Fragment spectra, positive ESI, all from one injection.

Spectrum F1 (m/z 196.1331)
m/z 105.0699:0.03 / 107.0856:0.02 / 122.0965:0.03 / 133.0650:0.02 / 150.0914:0.11 (C9H12NO+) / 150.1275:0.04 / 164.1071:0.05 (C10H14NO+) / 178.1228:1.00 (C11H16NO+) / 196.1333:0.92 (precursor)
Identity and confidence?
Composition C11H18NO2+; not identified further. (p = 1.00). Observed at 369 s.

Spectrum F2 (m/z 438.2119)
m/z 107.0856:0.19 (C8H11+) / 269.1538:0.18 (C18H21O2+) / 297.1488:0.22 (C19H21O3+) / 311.1643:0.27 (C20H23O3+) / 315.1589:0.17 (C19H23O4+) / 329.1758:0.19 (C20H25O4+) / 339.1592:0.40 (C21H23O4+) / 343.1539:0.17 (C20H23O5+) / 357.1699:0.59 (C21H25O5+) / 367.1543:0.18 (C22H23O5+) / 367.1902:0.17 / 375.1350:0.18 / 375.1830:0.44 / 385.1642:0.66 (C22H25O6+) / 385.2036:0.24 / 403.1747:1.00 (C22H27O7+) / 403.2148:0.19 / 421.1880:0.65
Best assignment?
C22H32NO8+; most likely C22H28O8 as [M+NH4]+. No structure assigned. (p = 0.96). Observed at 382 s.

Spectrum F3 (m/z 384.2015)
m/z 117.0911:1.00 (C6H13O2+) / 175.1330:0.40 (C9H19O3+) / 243.1381:0.17 (C16H19O2+) / 257.1539:0.24 (C17H21O2+) / 285.1488:0.29 (C18H21O3+) / 289.1438:0.18 (C17H21O4+) / 303.1592:0.52 (C18H23O4+) / 307.1541:0.16 (C17H23O5+) / 313.1437:0.19 (C19H21O4+) / 321.1332:0.20 (C17H21O6+) / 321.1700:0.34 (C18H25O5+) / 331.1541:0.54 (C19H23O5+) / 331.1909:0.18 / 349.1275:0.30 / 349.1648:0.86 (C19H25O6+) / 367.1375:0.20 / 367.1757:0.53 (C19H27O7+) / 367.2688:0.27
What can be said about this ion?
C19H30NO7+; most likely C19H26O7 as [M+NH4]+. No structure assigned. (p = 0.96). Observed at 377 s.

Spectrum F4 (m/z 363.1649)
m/z 81.0700:0.11 (C6H9+) / 87.0442:1.00 (C4H7O2+) / 105.0548:0.20 (C4H9O3+) / 110.0601:0.22 / 140.0165:0.20 / 155.0705:0.42 (C8H11O3+) / 156.1021:0.18 / 157.1012:0.10 (C12H13+) / 173.0809:0.24 (C8H13O4+) / 191.0915:0.13 (C8H15O5+) / 233.1339:0.10 / 260.0741:0.26 / 271.1693:0.10 / 285.1490:0.10 / 299.1643:0.16 / 317.1754:0.13 / 327.1593:0.16 / 345.1713:0.24
Identity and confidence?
C16H27O9+; most likely C16H26O9 as [M+H]+. No structure assigned. Likely class: Carboxylic acids and derivatives. (p = 0.93). Observed at 377 s.
Ranked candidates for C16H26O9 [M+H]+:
CC(O)CC(=O)OC(C)CC(=O)OC(C)CC(=O)OC(C)CC(=O)O 0.50
not listed 0.50

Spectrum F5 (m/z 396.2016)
m/z 255.1382:0.19 (C17H19O2+) / 269.1537:0.20 (C18H21O2+) / 271.1695:0.15 (C18H23O2+) / 287.1645:0.18 (C18H23O3+) / 297.1489:0.31 (C19H21O3+) / 301.1438:0.17 (C18H21O4+) / 315.1593:0.56 (C19H23O4+) / 319.1543:0.19 (C18H23O5+) / 325.1438:0.19 (C20H21O4+) / 333.1331:0.16 (C18H21O6+) / 333.1701:0.44 (C19H25O5+) / 343.1543:0.55 (C20H23O5+) / 343.1911:0.15 / 361.1272:0.23 / 361.1650:1.00 (C20H25O6+) / 379.1371:0.24 / 379.1758:0.74 (C20H27O7+) / 396.2054:0.13 (precursor)
What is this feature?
C20H30NO7+; most likely C20H26O7 as [M+NH4]+. No structure assigned. (p = 0.98). Observed at 382 s.

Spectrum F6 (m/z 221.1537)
m/z 93.0699:0.11 (C7H9+) / 105.0699:0.19 (C8H9+) / 119.0856:0.23 (C9H11+) / 123.0804:0.17 (C8H11O+) / 133.1013:0.20 (C10H13+) / 137.0963:0.12 (C9H13O+) / 147.0805:0.10 (C10H11O+) / 147.1170:0.11 (C11H15+) / 161.0963:0.21 (C11H13O+) / 161.1327:0.17 (C12H17+) / 163.1120:0.11 (C11H15O+) / 175.1117:0.20 (C12H15O+) / 175.1481:0.14 (C13H19+) / 193.1224:0.12 (C12H17O2+) / 193.1588:1.00 (C13H21O+) / 203.1063:0.17 / 203.1432:0.13 (C14H19O+) / 221.1531:0.48 (precursor)
Identity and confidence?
Composition C14H21O2+; not identified further. May be an in-source fragment. (p = 1.00). Observed at 368 s.

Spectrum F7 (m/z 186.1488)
m/z 79.0544:0.05 (C6H7+) / 81.0700:0.07 (C6H9+) / 91.0542:0.29 (C7H7+) / 93.0699:0.25 (C7H9+) / 95.0491:0.04 (C6H7O+) / 95.0855:0.85 (C7H11+) / 100.0757:0.05 (C5H10NO+) / 109.1012:0.88 (C8H13+) / 111.0803:0.03 / 112.0757:0.03 / 112.1121:0.07 (C7H14N+) / 119.0855:0.57 (C9H11+) / 124.1121:0.04 (C8H14N+) / 134.0963:0.17 (C9H12N+) / 136.1121:0.09 (C9H14N+) / 137.0961:1.00 (C9H13O+) / 154.1226:0.34 (C9H16NO+) / 186.1488:0.98 (precursor)
What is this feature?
Composition C10H20NO2+; not identified further. (p = 1.00). Observed at 353 s.

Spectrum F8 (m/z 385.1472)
m/z 107.0856:0.04 (C8H11+) / 117.0911:0.24 (C6H13O2+) / 118.0944:0.10 / 119.0855:0.04 (C9H11+) / 175.1328:0.07 (C9H19O3+) / 176.1365:0.07 / 195.0629:0.24 (C8H12NaO4+) / 213.0734:0.29 (C8H14NaO5+) / 281.0998:0.29 (C12H18NaO6+) / 299.1102:0.28 (C12H20NaO7+) / 303.1595:0.04 / 304.1620:0.05 / 322.1723:0.05 / 332.1567:0.07 / 350.1670:0.10 / 368.1788:0.05 / 368.2727:0.09 / 385.1471:1.00 (precursor)
Annotation?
C16H26NaO9+; most likely C16H26O9 as [M+Na]+. No structure assigned. (p = 0.97). Observed at 380 s.
Ranked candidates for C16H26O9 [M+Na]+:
CC(O)CC(=O)OC(C)CC(=O)OC(C)CC(=O)OC(C)CC(=O)O 0.46
CCC(O)C(=O)OC(CC)C(=O)OC(CC)C(=O)OC(CC)C(=O)O 0.04
not listed 0.50

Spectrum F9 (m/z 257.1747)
m/z 79.0544:0.22 (C6H7+) / 85.1013:0.08 (C6H13+) / 95.0855:0.19 (C7H11+) / 97.0648:0.22 (C6H9O+) / 99.0804:0.14 (C6H11O+) / 109.1012:0.10 (C8H13+) / 113.0597:0.16 (C6H9O2+) / 119.0855:0.14 (C9H11+) / 123.0804:0.10 (C8H11O+) / 125.0597:0.11 (C7H9O2+) / 127.1117:0.10 (C8H15O+) / 137.0961:0.13 (C9H13O+) / 155.1066:0.19 (C9H15O2+) / 161.1325:0.09 (C12H17+) / 175.1481:0.20 (C13H19+) / 193.1587:1.00 (C13H21O+) / 221.1537:0.66 (C14H21O2+) / 239.1642:0.26 (C14H23O3+)
What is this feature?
C14H25O4+; most likely C14H24O4 as [M+H]+. No structure assigned. (p = 0.92). Observed at 367 s.

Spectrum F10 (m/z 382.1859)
m/z 99.0442:0.25 (C5H7O2+) / 255.1383:0.26 (C17H19O2+) / 257.1538:0.18 (C17H21O2+) / 273.1487:0.23 (C17H21O3+) / 283.1331:0.26 (C18H19O3+) / 283.1693:0.18 / 287.1281:0.18 (C17H19O4+) / 301.1438:0.65 (C18H21O4+) / 301.1795:0.23 / 305.1387:0.18 (C17H21O5+) / 319.1542:0.55 (C18H23O5+) / 329.1384:0.50 (C19H21O5+) / 329.1751:0.37 / 347.1490:1.00 (C19H23O6+) / 347.1862:0.41 / 365.1597:1.00 (C19H25O7+) / 365.1973:0.19 / 382.1857:0.23 (precursor)
Identity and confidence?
Composition C19H28NO7+; not identified further. (p = 1.00). Observed at 364 s.

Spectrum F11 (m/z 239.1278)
m/z 85.0285:0.60 (C4H5O2+) / 93.0699:0.52 (C7H9+) / 95.0856:0.56 (C7H11+) / 97.0649:0.47 (C6H9O+) / 107.0856:0.56 (C8H11+) / 119.0856:0.45 (C9H11+) / 121.1012:0.52 (C9H13+) / 125.0962:0.66 (C8H13O+) / 133.1012:0.44 (C10H13+) / 137.0962:0.80 (C9H13O+) / 161.0962:0.47 (C11H13O+) / 175.1118:0.56 (C12H15O+) / 179.1067:0.64 (C11H15O2+) / 193.1224:0.45 (C12H17O2+) / 203.1068:0.41 (C13H15O2+) / 221.1174:1.00 (C13H17O3+) / 221.1529:0.59 / 239.1278:0.78 (precursor)
What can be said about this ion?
C13H19O4+; most likely C13H18O4 as [M+H]+. No structure assigned. (p = 0.94). Observed at 382 s.

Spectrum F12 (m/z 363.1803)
m/z 81.0701:0.19 (C6H9+) / 87.0442:0.16 (C4H7O2+) / 89.0598:1.00 (C4H9O2+) / 99.0805:0.15 (C6H11O+) / 109.0650:0.14 (C7H9O+) / 119.0856:0.15 (C9H11+) / 133.0860:0.52 (C6H13O3+) / 157.1014:0.14 (C12H13+) / 161.0962:0.14 (C11H13O+) / 171.1169:0.17 (C13H15+) / 217.1222:0.21 (C14H17O2+) / 271.1346:0.14 / 299.1290:0.14 (C18H19O4+) / 299.1653:0.25 (C19H23O3+) / 327.1606:0.27 / 345.1345:0.16 / 345.1717:0.31 / 363.1822:0.38 (precursor)
What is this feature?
C20H27O6+; most likely C20H26O6 as [M+H]+. No structure assigned. (p = 0.93). Observed at 348 s.

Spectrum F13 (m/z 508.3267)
m/z 81.0338:0.02 / 81.0701:0.03 (C6H9+) / 89.0597:0.03 / 93.0700:0.05 (C7H9+) / 95.0493:0.03 (C6H7O+) / 95.0856:0.02 / 105.0700:0.03 (C8H9+) / 109.0650:0.03 (C7H9O+) / 110.0965:0.56 (C7H12N+) / 119.0853:0.02 / 133.0860:0.02 / 135.0803:0.02 / 416.3157:0.04 (C26H42NO3+) / 434.3271:0.10 (C26H44NO4+) / 472.3063:0.13 (C28H42NO5+) / 473.1704:0.03 / 490.3168:0.54 (C28H44NO6+) / 508.3272:1.00 (precursor)
Which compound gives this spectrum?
Composition C28H46NO7+; not identified further. (p = 1.00). Observed at 371 s.

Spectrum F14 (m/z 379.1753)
m/z 93.0700:0.28 (C7H9+) / 95.0492:0.28 (C6H7O+) / 107.0858:0.33 (C8H11+) / 109.0648:0.35 (C7H9O+) / 119.0857:0.29 (C9H11+) / 145.1015:0.27 (C11H13+) / 157.1014:0.29 (C12H13+) / 187.1120:0.30 (C13H15O+) / 255.1382:0.30 (C17H19O2+) / 269.1539:0.42 (C18H21O2+) / 297.1485:0.49 (C19H21O3+) / 301.1444:0.27 (C18H21O4+) / 315.1594:0.68 (C19H23O4+) / 333.1711:0.30 / 343.1543:0.63 (C20H23O5+) / 361.1654:0.85 (C20H25O6+) / 362.1653:0.37 / 379.1754:1.00 (precursor)
What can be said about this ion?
Composition C20H27O7+; not identified further. (p = 1.00). Observed at 351 s.

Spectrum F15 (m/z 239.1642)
m/z 79.0545:0.15 (C6H7+) / 95.0856:0.34 (C7H11+) / 97.0649:0.36 (C6H9O+) / 109.1012:0.21 (C8H13+) / 113.0598:0.25 (C6H9O2+) / 119.0856:0.27 (C9H11+) / 123.0804:0.20 (C8H11O+) / 125.0598:0.16 (C7H9O2+) / 127.1118:0.16 (C8H15O+) / 133.1012:0.17 (C10H13+) / 137.0961:0.31 (C9H13O+) / 155.1067:0.26 (C9H15O2+) / 175.1483:0.17 / 177.1274:0.16 (C12H17O+) / 179.1068:0.15 (C11H15O2+) / 193.1588:1.00 (C13H21O+) / 221.1537:0.81 (C14H21O2+) / 239.1639:0.55 (precursor)
What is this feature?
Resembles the [M+H-H2O]+ spectrum of 5-(6-Methyl-6-hydroxyheptyl)furan-2(5H)-one (CC(C)(O)CCCCCC1C=CC(=O)O1, m/z 195.1380); the precursor differs by +C2H4O. Ion formula C14H23O3+. The formula is firmer than the structure. Possibly an in-source product of F9. Observed at 365 s.

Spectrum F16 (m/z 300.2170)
m/z 85.0285:1.00 (C4H5O2+) / 95.0856:0.02 / 99.0441:0.02 / 111.1170:0.04 (C8H15+) / 121.1013:0.06 (C9H13+) / 139.1118:0.08 (C9H15O+) / 205.1227:0.03 / 219.1377:0.05 (C14H19O2+) / 223.1331:0.04 / 237.1124:0.02 / 237.1486:0.04 (C14H21O3+) / 241.1436:0.19 (C13H21O4+) / 247.1333:0.05 / 265.1059:0.03 / 265.1422:0.11 / 283.1165:0.02 / 283.1523:0.07 / 300.2159:0.62 (precursor)
What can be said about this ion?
Level 3: CAR 9:1 | C16H29NO4 | [M+H]+. Observed at 371 s.

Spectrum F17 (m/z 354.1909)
m/z 203.1068:0.15 (C13H15O2+) / 217.1227:0.17 (C14H17O2+) / 227.1432:0.16 (C16H19O+) / 231.1385:0.16 (C15H19O2+) / 245.1541:0.25 (C16H21O2+) / 255.1384:0.21 (C17H19O2+) / 259.1332:0.17 (C16H19O3+) / 263.1280:0.19 (C15H19O4+) / 273.1489:0.47 (C17H21O3+) / 275.1644:0.15 (C17H23O3+) / 291.1232:0.18 (C16H19O5+) / 291.1595:0.38 (C17H23O4+) / 301.1440:0.47 (C18H21O4+) / 319.1181:0.21 / 319.1545:1.00 (C18H23O5+) / 337.1283:0.29 / 337.1652:0.96 (C18H25O6+) / 354.1934:0.18 (precursor)
Best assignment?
C18H28NO6+; most likely C18H24O6 as [M+NH4]+. No structure assigned. (p = 0.99). Observed at 362 s.

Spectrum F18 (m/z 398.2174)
m/z 121.1012:0.20 (C9H13+) / 189.1274:0.23 (C13H17O+) / 199.1116:0.18 (C14H15O+) / 215.1069:0.18 (C14H15O2+) / 217.1224:1.00 (C14H17O2+) / 233.1171:0.20 (C14H17O3+) / 235.1322:0.26 (C14H19O3+) / 299.1642:0.21 (C19H23O3+) / 309.1485:0.26 (C20H21O3+) / 317.1382:0.35 (C18H21O5+) / 317.1750:0.24 (C19H25O4+) / 327.1592:0.39 (C20H23O4+) / 335.1490:0.26 (C18H23O6+) / 345.1326:0.27 / 345.1700:0.53 (C20H25O5+) / 363.1431:0.54 / 363.1809:0.57 (C20H27O6+) / 381.1542:0.36
Which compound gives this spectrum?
C20H32NO7+; most likely C20H28O7 as [M+NH4]+. No structure assigned. (p = 0.96). Observed at 347 s.

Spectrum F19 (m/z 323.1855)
m/z 97.0285:0.06 (C5H5O2+) / 123.0805:0.03 / 133.1011:0.02 / 151.0755:0.17 (C9H11O2+) / 161.0962:0.03 / 171.1170:0.02 / 175.1118:0.06 (C12H15O+) / 179.0704:0.05 (C10H11O3+) / 189.1275:0.07 (C13H17O+) / 191.1431:0.02 / 207.1380:0.08 (C13H19O2+) / 213.1276:0.02 / 217.1226:0.05 (C14H17O2+) / 235.1331:1.00 (C14H19O3+) / 287.1640:0.03 / 305.1382:0.02 / 305.1746:0.09 (C18H25O4+) / 323.1852:0.50 (precursor)
Which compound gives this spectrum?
Composition C18H27O5+; not identified further. (p = 1.00). Observed at 383 s.

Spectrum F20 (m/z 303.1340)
m/z 81.0711:0.05 / 107.0857:0.05 (C8H11+) / 119.0857:0.05 (C9H11+) / 151.0391:0.10 (C8H7O3+) / 157.1012:0.05 (C12H13+) / 212.1073:0.05 (C14H14NO+) / 215.0829:0.05 / 229.1341:0.16 (C14H17N2O+) / 243.1131:0.24 (C14H15N2O2+) / 243.1597:0.10 / 247.0966:0.24 (C14H15O4+) / 257.1014:0.06 / 257.1287:1.00 (C15H17N2O2+) / 257.1530:0.07 / 268.1628:0.06 / 285.1230:0.93 (C16H17N2O3+) / 285.1498:0.16 / 303.1309:0.17 (precursor)
Annotation?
C16H19N2O4+; most likely C16H18N2O4 as [M+H]+. No structure assigned. (p = 0.89). Observed at 358 s.
Ranked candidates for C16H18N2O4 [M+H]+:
C=CC1=C(C)C(=CC2=C(C)C(CCC(=O)O)C(=O)N2)NC1=O 0.07
C=CC1=C(C)C(=O)NC1=CC1=C(C)C(CCC(=O)O)C(=O)N1 0.06
not listed 0.87

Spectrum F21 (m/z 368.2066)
m/z 241.1226:0.21 (C16H17O2+) / 241.1584:0.27 (C17H21O+) / 259.1331:0.62 (C16H19O3+) / 269.1536:0.29 (C18H21O2+) / 271.1694:0.40 (C18H23O2+) / 273.1487:0.20 (C17H21O3+) / 287.1281:0.43 (C17H19O4+) / 287.1641:0.56 (C18H23O3+) / 297.1490:0.21 (C19H21O3+) / 305.1386:0.59 (C17H21O5+) / 305.1745:0.23 (C18H25O4+) / 315.1226:0.28 / 315.1593:0.69 (C19H23O4+) / 333.1330:0.82 / 333.1700:1.00 (C19H25O5+) / 351.1438:0.85 / 351.1809:0.58 (C19H27O6+) / 368.2086:0.21 (precursor)
What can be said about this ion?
C19H30NO6+; most likely C19H26O6 as [M+NH4]+. No structure assigned. (p = 1.00). Observed at 356 s.

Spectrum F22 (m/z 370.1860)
m/z 229.1227:0.19 (C15H17O2+) / 243.1384:0.20 (C16H19O2+) / 261.1487:0.18 (C16H21O3+) / 271.1331:0.27 (C17H19O3+) / 271.1691:0.15 / 275.1279:0.20 (C16H19O4+) / 289.1438:0.52 (C17H21O4+) / 289.1794:0.15 / 293.1385:0.18 (C16H21O5+) / 299.1279:0.18 (C18H19O4+) / 299.1646:0.14 / 307.1538:0.48 (C17H23O5+) / 317.1385:0.51 (C18H21O5+) / 317.1750:0.32 / 335.1489:1.00 (C18H23O6+) / 335.1861:0.32 / 353.1598:0.66 (C18H25O7+) / 353.1967:0.14
Best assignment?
C18H28NO7+; most likely C18H24O7 as [M+NH4]+. No structure assigned. (p = 0.97). Observed at 370 s.

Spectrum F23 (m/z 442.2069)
m/z 283.1330:0.25 (C18H19O3+) / 297.1480:0.26 (C19H21O3+) / 301.1441:0.26 (C18H21O4+) / 315.1594:0.36 (C19H23O4+) / 325.1436:0.24 (C20H21O4+) / 329.1387:0.24 (C19H21O5+) / 343.1541:0.56 (C20H23O5+) / 347.1490:0.32 (C19H23O6+) / 361.1648:0.74 (C20H25O6+) / 371.1485:0.38 (C21H23O6+) / 371.1867:0.24 / 379.1378:0.24 / 379.1760:0.37 (C20H27O7+) / 389.1593:0.79 (C21H25O7+) / 389.1988:0.26 / 407.1311:0.27 / 407.1704:1.00 (C21H27O8+) / 425.1862:0.35
Identity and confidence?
C21H32NO9+; most likely C21H28O9 as [M+NH4]+. No structure assigned. (p = 0.96). Observed at 354 s.

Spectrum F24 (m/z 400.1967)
m/z 259.1339:0.24 (C16H19O3+) / 273.1494:0.29 (C17H21O3+) / 287.1289:0.22 (C17H19O4+) / 291.1600:0.22 (C17H23O4+) / 301.1445:0.39 (C18H21O4+) / 301.1809:0.29 / 305.1395:0.23 (C17H21O5+) / 319.1550:0.61 (C18H23O5+) / 319.1915:0.42 / 323.1501:0.18 (C17H23O6+) / 329.1388:0.22 (C19H21O5+) / 329.1759:0.32 / 337.1655:0.43 (C18H25O6+) / 347.1495:0.71 (C19H23O6+) / 347.1869:0.51 / 365.1603:1.00 (C19H25O7+) / 365.1979:0.44 / 383.1709:0.45 (C19H27O8+)
What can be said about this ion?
C19H30NO8+; most likely C19H26O8 as [M+NH4]+. No structure assigned. (p = 0.94). Observed at 366 s.

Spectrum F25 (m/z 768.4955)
m/z 81.0701:0.05 (C6H9+) / 87.0441:0.15 (C4H7O2+) / 89.0598:1.00 (C4H9O2+) / 99.0440:0.02 / 99.0806:0.12 (C6H11O+) / 107.0706:0.02 / 113.0962:0.06 (C7H13O+) / 131.0701:0.06 (C6H11O3+) / 133.0859:0.72 (C6H13O3+) / 143.1069:0.06 (C8H15O2+) / 151.0970:0.02 / 177.1122:0.12 (C8H17O4+) / 187.1333:0.03 / 221.1378:0.02 / 231.1598:0.04 / 275.1857:0.02
What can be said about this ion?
C34H74NO17+; most likely C34H70O17 as [M+NH4]+. No structure assigned. Likely class: Organooxygen compounds. (p = 0.92). Observed at 358 s.
Ranked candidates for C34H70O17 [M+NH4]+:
CCC(CO)(COCCOCCOCCOCCOCCOCCOCCO)COCCOCCOCCOCCOCCOCCOCCO (in silico) 0.07
CCC(COCCOCCOCCOCCO)(COCCOCCOCCOCCOCCO)COCCOCCOCCOCCOCCO (in silico) 0.04
not listed 0.89

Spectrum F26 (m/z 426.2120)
m/z 99.0441:0.29 (C5H7O2+) / 285.1488:0.23 (C18H21O3+) / 299.1642:0.35 (C19H23O3+) / 317.1385:0.22 (C18H21O5+) / 327.1592:0.51 (C20H23O4+) / 331.1539:0.25 (C19H23O5+) / 345.1327:0.30 (C19H21O6+) / 345.1700:0.72 (C20H25O5+) / 355.1540:0.31 (C21H23O5+) / 363.1433:0.33 (C19H23O7+) / 363.1807:0.36 (C20H27O6+) / 373.1644:0.73 (C21H25O6+) / 391.1367:0.46 / 391.1758:1.00 (C21H27O7+) / 408.2119:0.64 / 409.1470:0.27 / 409.1930:0.53 / 426.2174:0.29 (precursor)
What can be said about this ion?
C21H32NO8+; most likely C21H28O8 as [M+NH4]+. No structure assigned. (p = 0.95). Observed at 364 s.

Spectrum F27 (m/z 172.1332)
m/z 81.0701:0.05 (C6H9+) / 83.0857:0.05 (C6H11+) / 85.0649:0.02 / 91.0543:0.03 / 93.0699:0.03 / 95.0856:0.07 (C7H11+) / 109.1012:1.00 (C8H13+) / 111.0804:0.04 / 119.0856:0.08 (C9H11+) / 137.0961:0.06 (C9H13O+) / 155.1067:0.18 (C9H15O2+) / 172.1332:0.03 (precursor)
Best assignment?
C9H18NO2+; most likely C9H14O2 as [M+NH4]+. No structure assigned. (p = 0.83). Observed at 352 s.

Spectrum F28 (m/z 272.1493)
m/z 91.0542:0.03 / 93.0700:0.03 / 105.0699:0.03 / 107.0855:0.18 (C8H11+) / 121.1012:0.07 (C9H13+) / 131.0856:0.06 (C10H11+) / 135.0804:0.14 (C9H11O+) / 149.0962:0.48 (C10H13O+) / 153.0911:0.08 (C9H13O2+) / 177.0911:0.13 (C11H13O2+) / 195.1016:1.00 (C11H15O3+) / 237.1123:0.03
What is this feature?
Composition C13H22NO5+; not identified further. (p = 1.00). Observed at 358 s.

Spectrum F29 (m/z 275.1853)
m/z 79.0544:0.24 (C6H7+) / 81.0701:0.13 (C6H9+) / 95.0856:0.28 (C7H11+) / 97.0649:0.16 (C6H9O+) / 99.0805:0.16 (C6H11O+) / 109.1012:0.14 (C8H13+) / 113.0598:0.13 (C6H9O2+) / 119.0856:0.23 (C9H11+) / 123.0804:0.13 (C8H11O+) / 125.0598:0.11 (C7H9O2+) / 133.1012:0.12 (C10H13+) / 137.0962:0.19 (C9H13O+) / 155.1067:0.26 (C9H15O2+) / 161.1325:0.13 (C12H17+) / 175.1483:0.26 (C13H19+) / 193.1588:1.00 (C13H21O+) / 221.1538:0.90 (C14H21O2+) / 239.1642:0.42 (C14H23O3+)
Which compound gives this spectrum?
C14H27O5+; most likely C14H26O5 as [M+H]+. No structure assigned. (p = 0.99). Observed at 368 s.

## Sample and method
Source given for the study: environmental samples
Mass spectrometer: Q Exactive
Study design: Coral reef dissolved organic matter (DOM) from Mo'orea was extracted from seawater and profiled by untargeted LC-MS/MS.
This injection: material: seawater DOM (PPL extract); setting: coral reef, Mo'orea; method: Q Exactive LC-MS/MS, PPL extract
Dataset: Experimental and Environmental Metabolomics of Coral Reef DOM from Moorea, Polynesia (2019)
